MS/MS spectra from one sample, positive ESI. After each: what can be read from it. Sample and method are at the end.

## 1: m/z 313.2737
{58.9299 (107) | 69.0699 (128) <C5H9+> | 71.0855 (329) <C5H11+> | 81.0700 (255) <C6H9+> | 83.0855 (127) <C6H11+> | 91.0544 (122) <C7H7+> | 95.0856 (242) <C7H11+> | 97.1012 (248) <C7H13+> | 109.1010 (223) <C8H13+> | 111.1168 (188) <C8H15+> | 119.0853 (100) <C9H11+> | 123.1168 (252) <C9H15+> | 133.1010 (167) <C10H13+> | 141.1273 (439) <C9H17O+> | 191.8336 (109) | 202.0777 (308) | 245.2263 (128) <C18H29+> | 253.2527 (117) <C17H33O+> | 263.2362 (210) <C18H31O+> | 281.2459 (121) | 299.2584 (1000) <C18H35O3+> | 300.2618 (179)}
Result: C19H37O3+; most likely C19H36O3 as [M+H]+. No structure assigned. Retention 28.6 min. Collision energy 25.

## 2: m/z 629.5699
{247.2419 (146) <C18H31+> | 265.2525 (244) <C18H33O+> | 297.2787 (1000) <C19H37O2+> | 298.2822 (162)}
Result: Composition C38H77O6+; not identified further. Likely class: Fatty Acyls. Retention 28.3 min. Collision energy 25.

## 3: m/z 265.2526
{55.0543 (51) <C4H7+> | 57.0700 (64) <C4H9+> | 67.0544 (54) <C5H7+> | 69.0700 (118) <C5H9+> | 81.0701 (75) <C6H9+> | 83.0856 (148) <C6H11+> | 93.0699 (66) <C7H9+> | 95.0856 (195) <C7H11+> | 97.1011 (123) <C7H13+> | 107.0857 (65) <C8H11+> | 109.1015 (65) <C8H13+> | 111.1168 (98) <C8H15+> | 121.1012 (188) <C9H13+> | 135.1168 (243) <C10H15+> | 149.1323 (94) <C11H17+> | 163.1481 (57) <C12H19+> | 165.1639 (61) <C12H21+> | 191.1794 (55) <C14H23+> | 202.0777 (108) | 247.2420 (518) <C18H31+> | 248.2450 (110) | 265.2526 (1000) <C18H33O+ (precursor)>}
Result: Composition C18H33O+; not identified further. May be an in-source fragment of scan 2. Retention 28.2 min. Collision energy 25.

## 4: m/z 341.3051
{71.0856 (163) <C5H11+> | 78.9544 (48) | 81.0701 (89) <C6H9+> | 82.0827 (51) | 83.0857 (51) <C6H11+> | 85.1011 (135) <C6H13+> | 95.0855 (114) <C7H11+> | 109.1013 (87) <C8H13+> | 111.1171 (49) <C8H15+> | 150.9115 (59) | 150.9354 (114) | 182.8542 (47) | 186.7781 (51) | 202.0777 (157) | 203.9961 (52) | 328.2183 (50) | 341.3054 (1000) <C21H41O3+ (precursor)>}
Result: Composition C21H41O3+; not identified further. Retention 29.8 min. Collision energy 25.

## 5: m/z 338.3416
{69.0700 (100) <C5H9+> | 71.0856 (53) <C5H11+> | 81.0700 (68) <C6H9+> | 83.0857 (105) <C6H11+> | 95.0856 (83) <C7H11+> | 97.0648 (38) <C6H9O+> | 97.1013 (136) <C7H13+> | 100.0757 (50) <C5H10NO+> | 109.1013 (62) <C8H13+> | 111.0806 (47) <C7H11O+> | 111.1169 (76) <C8H15+> | 114.0914 (64) <C6H12NO+> | 121.1012 (48) <C9H13+> | 123.1169 (42) <C9H15+> | 125.0962 (30) <C8H13O+> | 128.1071 (35) <C7H14NO+> | 135.1169 (76) <C10H15+> | 149.1325 (65) <C11H17+> | 303.3045 (121) <C22H39+> | 321.3151 (257) <C22H41O+> | 322.3186 (63) | 338.3416 (1000) <C22H44NO+ (precursor)>}
Result: C22H44NO+; most likely C22H43NO as [M+H]+. No structure assigned. Retention 33.1 min. Collision energy 25.

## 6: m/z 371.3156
{71.0855 (77) <C5H11+> | 101.0596 (89) <C5H9O2+> | 111.0440 (271) <C6H7O2+> | 129.0545 (816) <C6H9O3+> | 147.0650 (1000) <C6H11O4+> | 241.1797 (71) <C14H25O3+> | 259.1905 (109) <C14H27O4+>}
Result: C22H43O4+; most likely C22H42O4 as [M+H]+. No structure assigned. Retention 33.9 min. Collision energy 25.
Chance of each structure for C22H42O4 [M+H]+: Di(2-ethylhexyl) adipate, CCCCC(CC)COC(=O)CCCCC(=O)OCC(CC)CCCC (0.30) | bis(2,2,4-trimethylpentyl) hexanedioate, CC(C)CC(C)(C)COC(=O)CCCCC(=O)OCC(C)(C)CC(C)C (0.05) | Dioctyl adipate, CCCCCCCCOC(=O)CCCCC(=O)OCCCCCCCC (0.04) | none of these (0.61)

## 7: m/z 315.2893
{74.0102 (134) | 81.0698 (189) <C6H9+> | 83.0856 (227) <C6H11+> | 95.0855 (229) <C7H11+> | 97.1012 (173) <C7H13+> | 120.0585 (145) | 121.1012 (248) <C9H13+> | 123.1168 (216) <C9H15+> | 128.1455 (140) | 133.1073 (151) | 135.1168 (233) <C10H15+> | 149.1323 (221) <C11H17+> | 191.1793 (161) | 202.0777 (419) | 204.9361 (171) | 215.8358 (140) | 216.2620 (141) | 247.2423 (1000) <C18H31+> | 265.2526 (996) <C18H33O+> | 266.2566 (250) | 297.2789 (634) <C19H37O2+> | 298.2812 (207)}
Result: C19H39O3+; most likely C19H38O3 as [M+H]+. No structure assigned. Likely class: Fatty Acyls. Retention 28.2 min. Collision energy 25.

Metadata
Source: Homo sapiens
Acquired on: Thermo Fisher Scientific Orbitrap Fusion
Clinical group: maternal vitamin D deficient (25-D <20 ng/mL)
Material: infant stool
Extract: methanol
This injection: vitamin d status: Low; sample source: Infant Stool MS Ionization; chromatography: Reversed phase; Phenomenex Luna C18 (100 mm x 1 mm, 3-micron, 100 angstrom Pore)
Study: Maternal Vitamin D Status Influences Neuroactive Metabolites in Breast Milk and Shapes the Infant Gut Metabolome
